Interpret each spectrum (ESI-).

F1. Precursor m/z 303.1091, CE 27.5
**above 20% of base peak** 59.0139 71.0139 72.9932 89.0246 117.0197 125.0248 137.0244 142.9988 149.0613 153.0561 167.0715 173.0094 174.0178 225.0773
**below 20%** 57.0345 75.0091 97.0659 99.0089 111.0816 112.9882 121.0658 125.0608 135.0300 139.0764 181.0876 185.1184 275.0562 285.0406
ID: Ion formula C13H19O8-; adduct and structure open.
Peak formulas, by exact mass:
m/z 225.0773 C11H13O5-
m/z 185.1184 C10H17O3-
m/z 181.0876 C10H13O3-
m/z 174.0178 C6H6O6-•
m/z 173.0094 C6H5O6-
m/z 167.0715 C9H11O3-
m/z 153.0561 C8H9O3-
m/z 149.0613 C9H9O2-
m/z 142.9988 C5H3O5-
m/z 139.0764 C8H11O2-
m/z 137.0244 C7H5O3-
m/z 135.0300 C4H7O5-
m/z 125.0608 C7H9O2-
m/z 125.0248 C6H5O3-
m/z 121.0658 C8H9O-
m/z 117.0197 C4H5O4-
m/z 112.9882 C4HO4-
m/z 111.0816 C7H11O-
m/z 99.0089 C4H3O3-
m/z 97.0659 C6H9O-
m/z 89.0246 C3H5O3-
m/z 75.0091 C2H3O3-
m/z 72.9932 C2HO3-
m/z 71.0139 C3H3O2-
m/z 59.0139 C2H3O2-
m/z 57.0345 C3H5O-

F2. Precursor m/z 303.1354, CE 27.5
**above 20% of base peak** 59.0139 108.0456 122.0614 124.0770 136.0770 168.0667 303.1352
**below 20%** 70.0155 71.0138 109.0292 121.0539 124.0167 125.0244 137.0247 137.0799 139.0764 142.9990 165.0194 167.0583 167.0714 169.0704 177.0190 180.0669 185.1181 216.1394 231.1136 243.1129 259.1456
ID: C16H19N2O4-; most likely C16H20N2O4 as [M-H]-. No structure assigned.
Peak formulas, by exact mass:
m/z 303.1352 C16H19N2O4- precursor
m/z 259.1456 C15H19N2O2-
m/z 231.1136 C13H15N2O2-
m/z 216.1394 C14H18NO-
m/z 180.0669 C9H10NO3-
m/z 168.0667 C8H10NO3-
m/z 167.0714 C9H11O3-
m/z 165.0194 C8H5O4-
m/z 139.0764 C8H11O2-
m/z 137.0247 C7H5O3-
m/z 136.0770 C8H10NO-
m/z 125.0244 C6H5O3-
m/z 124.0770 C7H10NO-
m/z 122.0614 C7H8NO-
m/z 108.0456 C6H6NO-
m/z 71.0138 C3H3O2-
m/z 59.0139 C2H3O2-

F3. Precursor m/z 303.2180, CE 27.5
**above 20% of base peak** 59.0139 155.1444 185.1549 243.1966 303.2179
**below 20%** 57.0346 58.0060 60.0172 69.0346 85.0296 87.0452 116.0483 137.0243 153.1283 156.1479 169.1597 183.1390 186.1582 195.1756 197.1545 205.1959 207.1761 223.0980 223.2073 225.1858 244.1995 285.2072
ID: Ion formula C16H31O5-; adduct and structure open. Likely class: Fatty Acyls.
Peak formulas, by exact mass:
m/z 303.2179 C16H31O5- precursor
m/z 285.2072 C16H29O4-
m/z 243.1966 C14H27O3-
m/z 223.2073 C15H27O-
m/z 195.1756 C13H23O-
m/z 185.1549 C11H21O2-
m/z 155.1444 C10H19O-
m/z 87.0452 C4H7O2-
m/z 59.0139 C2H3O2-
m/z 57.0346 C3H5O-

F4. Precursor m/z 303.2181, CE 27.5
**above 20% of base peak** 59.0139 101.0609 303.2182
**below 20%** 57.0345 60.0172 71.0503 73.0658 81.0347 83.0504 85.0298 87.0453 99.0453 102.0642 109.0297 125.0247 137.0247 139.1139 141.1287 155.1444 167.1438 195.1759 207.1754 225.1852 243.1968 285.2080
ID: C16H31O5-; most likely C16H32O5 as [M-H]-. No structure assigned.
Peak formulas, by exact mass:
m/z 303.2182 C16H31O5- precursor
m/z 285.2080 C16H29O4-
m/z 243.1968 C14H27O3-
m/z 155.1444 C10H19O-
m/z 101.0609 C5H9O2-
m/z 83.0504 C5H7O-
m/z 71.0503 C4H7O-
m/z 59.0139 C2H3O2-
m/z 57.0345 C3H5O-

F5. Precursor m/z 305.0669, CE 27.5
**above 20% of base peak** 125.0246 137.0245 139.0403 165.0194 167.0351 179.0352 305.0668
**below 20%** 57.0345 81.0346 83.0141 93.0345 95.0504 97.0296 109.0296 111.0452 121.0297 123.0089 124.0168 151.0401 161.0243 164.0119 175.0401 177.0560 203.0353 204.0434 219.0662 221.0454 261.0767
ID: C15H14O7, seen as [M-H]-. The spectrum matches Epigallocatechin, Oc1cc(O)c2c(c1)OC(c1cc(O)c(O)c(O)c1)C(O)C2 (MSI level 2).
Peak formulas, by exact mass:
m/z 305.0668 C15H13O7- precursor
m/z 261.0767 C14H13O5-
m/z 221.0454 C11H9O5-
m/z 219.0662 C12H11O4-
m/z 203.0353 C11H7O4-
m/z 179.0352 C9H7O4- from *C1Oc2cc(O)cc(O)c2CC1O
m/z 177.0560 C10H9O3-
m/z 175.0401 C10H7O3-
m/z 167.0351 C8H7O4-
m/z 165.0194 C8H5O4-
m/z 161.0243 C9H5O3-
m/z 151.0401 C8H7O3-
m/z 139.0403 C7H7O3-
m/z 137.0245 C7H5O3-
m/z 125.0246 C6H5O3- from *c1cc(O)c(O)c(O)c1
m/z 121.0297 C7H5O2-
m/z 111.0452 C6H7O2-
m/z 109.0296 C6H5O2-
m/z 97.0296 C5H5O2-
m/z 95.0504 C6H7O-
m/z 93.0345 C6H5O-
m/z 83.0141 C4H3O2-
m/z 81.0346 C5H5O-
m/z 57.0345 C3H5O-

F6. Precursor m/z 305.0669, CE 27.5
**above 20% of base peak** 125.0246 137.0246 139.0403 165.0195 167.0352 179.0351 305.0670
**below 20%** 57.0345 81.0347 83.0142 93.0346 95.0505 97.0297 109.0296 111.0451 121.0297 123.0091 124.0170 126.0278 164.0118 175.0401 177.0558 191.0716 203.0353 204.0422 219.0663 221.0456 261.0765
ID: C15H14O7, seen as [M-H]-. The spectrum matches Epigallocatechin, Oc1cc(O)c2c(c1)OC(c1cc(O)c(O)c(O)c1)C(O)C2 (MSI level 2). Stereochemistry is not determined.
Peak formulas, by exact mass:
m/z 305.0670 C15H13O7- precursor
m/z 261.0765 C14H13O5-
m/z 221.0456 C11H9O5-
m/z 219.0663 C12H11O4-
m/z 203.0353 C11H7O4-
m/z 191.0716 C11H11O3-
m/z 179.0351 C9H7O4- from *C1Oc2cc(O)cc(O)c2CC1O
m/z 177.0558 C10H9O3-
m/z 175.0401 C10H7O3-
m/z 167.0352 C8H7O4-
m/z 165.0195 C8H5O4-
m/z 139.0403 C7H7O3-
m/z 137.0246 C7H5O3-
m/z 125.0246 C6H5O3- from *c1cc(O)c(O)c(O)c1
m/z 121.0297 C7H5O2-
m/z 111.0451 C6H7O2-
m/z 109.0296 C6H5O2-
m/z 97.0297 C5H5O2-
m/z 95.0505 C6H7O-
m/z 93.0346 C6H5O-
m/z 83.0142 C4H3O2-
m/z 81.0347 C5H5O-
m/z 57.0345 C3H5O-

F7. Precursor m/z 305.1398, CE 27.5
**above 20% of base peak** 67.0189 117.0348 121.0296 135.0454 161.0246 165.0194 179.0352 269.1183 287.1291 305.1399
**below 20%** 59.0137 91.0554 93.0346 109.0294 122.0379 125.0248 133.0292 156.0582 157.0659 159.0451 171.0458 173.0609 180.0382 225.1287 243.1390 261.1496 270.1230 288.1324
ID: C17H21O5-; most likely C17H22O5 as [M-H]-. No structure assigned.
Peak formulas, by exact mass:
m/z 305.1399 C17H21O5- precursor
m/z 287.1291 C17H19O4-
m/z 269.1183 C17H17O3-
m/z 243.1390 C16H19O2-
m/z 179.0352 C9H7O4-
m/z 165.0194 C8H5O4-
m/z 161.0246 C9H5O3-
m/z 157.0659 C11H9O-
m/z 135.0454 C8H7O2-
m/z 121.0296 C7H5O2-
m/z 117.0348 C8H5O-
m/z 91.0554 C7H7-
m/z 67.0189 C4H3O-
Possible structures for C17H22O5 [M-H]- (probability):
CC(C)=CCCC(C)(O)C1Oc2cc(C=O)cc(O)c2C1O, p=0.07
CC(C)=CCCC(C)(O)C1Oc2c(C=O)ccc(O)c2C1O, p=0.07
CC(C)=CCCC(C)(O)C1Oc2ccc(C=O)c(O)c2C1O, p=0.04
something else, p=0.82

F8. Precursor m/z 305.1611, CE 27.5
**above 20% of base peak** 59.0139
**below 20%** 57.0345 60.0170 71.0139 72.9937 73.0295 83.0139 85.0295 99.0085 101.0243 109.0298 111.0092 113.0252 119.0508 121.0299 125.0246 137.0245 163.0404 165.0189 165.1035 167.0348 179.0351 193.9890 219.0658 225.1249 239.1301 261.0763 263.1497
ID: C14H25O7-; most likely C14H26O7 as [M-H]-. No structure assigned.
Peak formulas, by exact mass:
m/z 263.1497 C12H23O6-
m/z 125.0246 C6H5O3-
m/z 101.0243 C4H5O3-
m/z 85.0295 C4H5O2-
m/z 71.0139 C3H3O2-
m/z 59.0139 C2H3O2-

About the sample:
Organism listed for the study: Rhynchosia volubilis
Instrument: Q Exactive
Study: Reference metabolome of Rhynchosia volubilis, several tissues, redundant spectra removed
